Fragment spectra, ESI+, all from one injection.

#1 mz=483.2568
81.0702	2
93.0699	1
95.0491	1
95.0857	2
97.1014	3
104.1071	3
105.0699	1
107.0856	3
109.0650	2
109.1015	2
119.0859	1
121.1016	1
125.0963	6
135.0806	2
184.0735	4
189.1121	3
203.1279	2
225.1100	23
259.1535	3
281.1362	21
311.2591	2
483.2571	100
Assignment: Likely formula C23H40O9 ([M+Na]+, ion C23H40NaO9+). Eluted at 602 s.

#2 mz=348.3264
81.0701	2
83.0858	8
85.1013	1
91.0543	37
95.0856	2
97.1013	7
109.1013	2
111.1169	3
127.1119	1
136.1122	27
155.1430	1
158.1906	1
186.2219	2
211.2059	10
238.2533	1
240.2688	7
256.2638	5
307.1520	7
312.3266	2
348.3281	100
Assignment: The ion is C23H42NO+. Class: Benzene and substituted derivatives. Eluted at 598 s.
Chance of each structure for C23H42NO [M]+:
  0.05 CCCCCCCCCCCCCC(O)[N+](C)(C)Cc1ccccc1 (in silico)
  0.03 benzyl-(1-hydroxytetradecan-2-yl)-dimethylazanium, CCCCCCCCCCCCC(CO)[N+](C)(C)Cc1ccccc1
  0.03 CCCCCCCCCCC(O)CCC[N+](C)(C)Cc1ccccc1 (in silico)
  0.03 CCCCCCCCCCCCC(O)C[N+](C)(C)Cc1ccccc1 (in silico)
  0.86 other

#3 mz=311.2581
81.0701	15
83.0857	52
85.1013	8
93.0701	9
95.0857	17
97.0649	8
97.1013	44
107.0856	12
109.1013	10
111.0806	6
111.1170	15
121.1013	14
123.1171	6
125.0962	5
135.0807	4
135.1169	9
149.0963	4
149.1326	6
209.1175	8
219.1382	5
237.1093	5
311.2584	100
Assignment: The ion is C19H35O3+. Class: Glycerolipids. Eluted at 608 s.

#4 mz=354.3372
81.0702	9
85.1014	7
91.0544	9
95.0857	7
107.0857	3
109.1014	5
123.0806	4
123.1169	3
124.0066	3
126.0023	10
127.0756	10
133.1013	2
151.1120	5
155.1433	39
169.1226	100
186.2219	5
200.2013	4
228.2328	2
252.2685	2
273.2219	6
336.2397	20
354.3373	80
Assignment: The ion is C22H44NO2+. Eluted at 586 s.

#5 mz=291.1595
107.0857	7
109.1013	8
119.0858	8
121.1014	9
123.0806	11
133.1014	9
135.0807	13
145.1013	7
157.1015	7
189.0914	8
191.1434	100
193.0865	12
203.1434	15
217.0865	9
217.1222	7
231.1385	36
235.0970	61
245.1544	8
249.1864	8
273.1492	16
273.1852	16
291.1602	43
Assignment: The ion is C17H23O4+. Eluted at 594 s.

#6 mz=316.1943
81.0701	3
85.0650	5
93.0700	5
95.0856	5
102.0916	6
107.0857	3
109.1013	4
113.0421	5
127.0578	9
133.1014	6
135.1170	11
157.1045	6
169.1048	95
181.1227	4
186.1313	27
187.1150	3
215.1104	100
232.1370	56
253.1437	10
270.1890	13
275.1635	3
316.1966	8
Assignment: Likely formula C16H29NO3S ([M+H]+, ion C16H30NO3S+). Eluted at 595 s.

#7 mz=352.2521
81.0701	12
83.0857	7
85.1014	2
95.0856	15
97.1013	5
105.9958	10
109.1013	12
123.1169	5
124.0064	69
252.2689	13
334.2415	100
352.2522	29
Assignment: Likely formula C17H37NO4S ([M+H]+, ion C17H38NO4S+). Class: Organic sulfonic acids and derivatives. Eluted at 585 s.
Chance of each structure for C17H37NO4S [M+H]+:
  0.30 Capnine, CC(C)CCCCCCCCCCCC(O)C(N)CS(=O)(=O)O
  0.08 CCCCCCCCCCCCCCC(O)C(N)CS(=O)(=O)O (in silico)
  0.62 other

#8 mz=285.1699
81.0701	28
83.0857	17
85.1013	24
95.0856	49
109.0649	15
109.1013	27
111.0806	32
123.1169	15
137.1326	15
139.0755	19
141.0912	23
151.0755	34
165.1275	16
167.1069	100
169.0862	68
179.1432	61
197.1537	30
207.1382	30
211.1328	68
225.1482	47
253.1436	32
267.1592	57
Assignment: The ion is C15H25O5+. Eluted at 598 s.

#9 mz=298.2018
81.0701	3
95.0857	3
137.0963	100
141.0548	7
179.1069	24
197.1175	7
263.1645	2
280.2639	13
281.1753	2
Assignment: Likely formula C16H24O4 ([M+NH4]+, ion C16H28NO4+). Eluted at 588 s.

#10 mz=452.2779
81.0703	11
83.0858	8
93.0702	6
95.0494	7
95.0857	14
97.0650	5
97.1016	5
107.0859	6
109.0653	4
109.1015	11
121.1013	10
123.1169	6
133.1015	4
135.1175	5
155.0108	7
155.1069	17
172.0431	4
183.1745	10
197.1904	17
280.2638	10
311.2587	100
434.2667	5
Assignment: [M+H]+ of LPE 16:1, C21H42NO7P (rule-based lipid annotation). Double-bond position and branching are not determined. Eluted at 590 s.

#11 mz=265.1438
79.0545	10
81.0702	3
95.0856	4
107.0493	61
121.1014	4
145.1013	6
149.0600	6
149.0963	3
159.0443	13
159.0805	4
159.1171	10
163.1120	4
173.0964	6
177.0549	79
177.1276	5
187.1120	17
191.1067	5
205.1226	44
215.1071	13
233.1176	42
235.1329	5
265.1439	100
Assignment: The ion is C15H21O4+. Eluted at 589 s.

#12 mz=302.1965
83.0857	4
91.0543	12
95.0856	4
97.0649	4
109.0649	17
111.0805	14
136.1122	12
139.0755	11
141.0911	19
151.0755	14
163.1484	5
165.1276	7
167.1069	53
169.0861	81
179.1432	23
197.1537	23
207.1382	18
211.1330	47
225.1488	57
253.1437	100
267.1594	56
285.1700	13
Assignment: The ion is C15H28NO5+. Eluted at 599 s.

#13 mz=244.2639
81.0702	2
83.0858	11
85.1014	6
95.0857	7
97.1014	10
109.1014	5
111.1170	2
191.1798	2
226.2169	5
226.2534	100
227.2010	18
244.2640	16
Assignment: Likely formula C15H33NO ([M+H]+, ion C15H34NO+). Eluted at 587 s.

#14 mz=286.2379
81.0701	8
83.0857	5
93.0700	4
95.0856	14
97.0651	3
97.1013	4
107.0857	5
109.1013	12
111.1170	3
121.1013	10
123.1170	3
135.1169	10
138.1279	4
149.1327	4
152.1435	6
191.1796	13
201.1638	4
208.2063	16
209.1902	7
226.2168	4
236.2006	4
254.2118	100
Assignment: Likely formula C16H31NO3 ([M+H]+, ion C16H32NO3+). Eluted at 601 s.

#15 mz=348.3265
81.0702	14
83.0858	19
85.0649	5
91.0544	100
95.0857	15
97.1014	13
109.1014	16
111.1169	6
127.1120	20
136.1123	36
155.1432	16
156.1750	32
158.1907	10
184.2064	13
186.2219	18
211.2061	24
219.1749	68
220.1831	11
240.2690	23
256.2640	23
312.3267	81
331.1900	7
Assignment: No confident match or formula. Eluted at 589 s.

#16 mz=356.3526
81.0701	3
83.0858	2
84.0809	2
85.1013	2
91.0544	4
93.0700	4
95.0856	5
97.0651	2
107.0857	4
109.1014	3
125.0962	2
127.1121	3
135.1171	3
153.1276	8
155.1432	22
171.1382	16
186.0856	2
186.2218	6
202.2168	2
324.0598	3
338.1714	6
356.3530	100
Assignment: The ion is C22H46NO2+. Eluted at 601 s.

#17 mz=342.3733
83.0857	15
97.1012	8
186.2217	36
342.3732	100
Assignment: The ion is C22H48NO+. Eluted at 614 s.
Chance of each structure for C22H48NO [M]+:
  0.13 CCCCCCCCCC[N+](C)(C)CCCCCCCCCCO (in silico)
  0.08 decyl-(2-hydroxydecyl)-dimethylazanium, CCCCCCCCCC[N+](C)(C)CC(O)CCCCCCCC
  0.79 other

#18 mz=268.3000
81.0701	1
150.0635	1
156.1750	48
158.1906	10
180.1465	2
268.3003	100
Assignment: The ion is C18H38N+. Eluted at 601 s.
Chance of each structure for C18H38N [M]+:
  0.28 dimethyl-[(E)-oct-1-enyl]-octylazanium, CCCCCCC=C[N+](C)(C)CCCCCCCC
  0.72 other

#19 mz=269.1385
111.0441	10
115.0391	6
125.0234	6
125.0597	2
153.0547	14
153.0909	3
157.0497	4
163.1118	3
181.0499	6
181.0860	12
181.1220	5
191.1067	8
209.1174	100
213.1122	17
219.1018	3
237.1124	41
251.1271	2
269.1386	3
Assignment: The ion is C14H21O5+. Eluted at 606 s.

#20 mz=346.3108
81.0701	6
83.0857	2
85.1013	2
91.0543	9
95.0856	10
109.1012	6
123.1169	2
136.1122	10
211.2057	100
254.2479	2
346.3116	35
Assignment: Likely formula C23H40NO ([M]+, ion C23H40NO+). Class: Benzene and substituted derivatives. Eluted at 610 s.
Chance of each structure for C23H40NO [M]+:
  0.17 CCCCCCCCCCC(=O)CCC[N+](C)(C)Cc1ccccc1 (in silico)
  0.83 other

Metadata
Source given for the study: environmental samples
MS platform: Q Exactive
Study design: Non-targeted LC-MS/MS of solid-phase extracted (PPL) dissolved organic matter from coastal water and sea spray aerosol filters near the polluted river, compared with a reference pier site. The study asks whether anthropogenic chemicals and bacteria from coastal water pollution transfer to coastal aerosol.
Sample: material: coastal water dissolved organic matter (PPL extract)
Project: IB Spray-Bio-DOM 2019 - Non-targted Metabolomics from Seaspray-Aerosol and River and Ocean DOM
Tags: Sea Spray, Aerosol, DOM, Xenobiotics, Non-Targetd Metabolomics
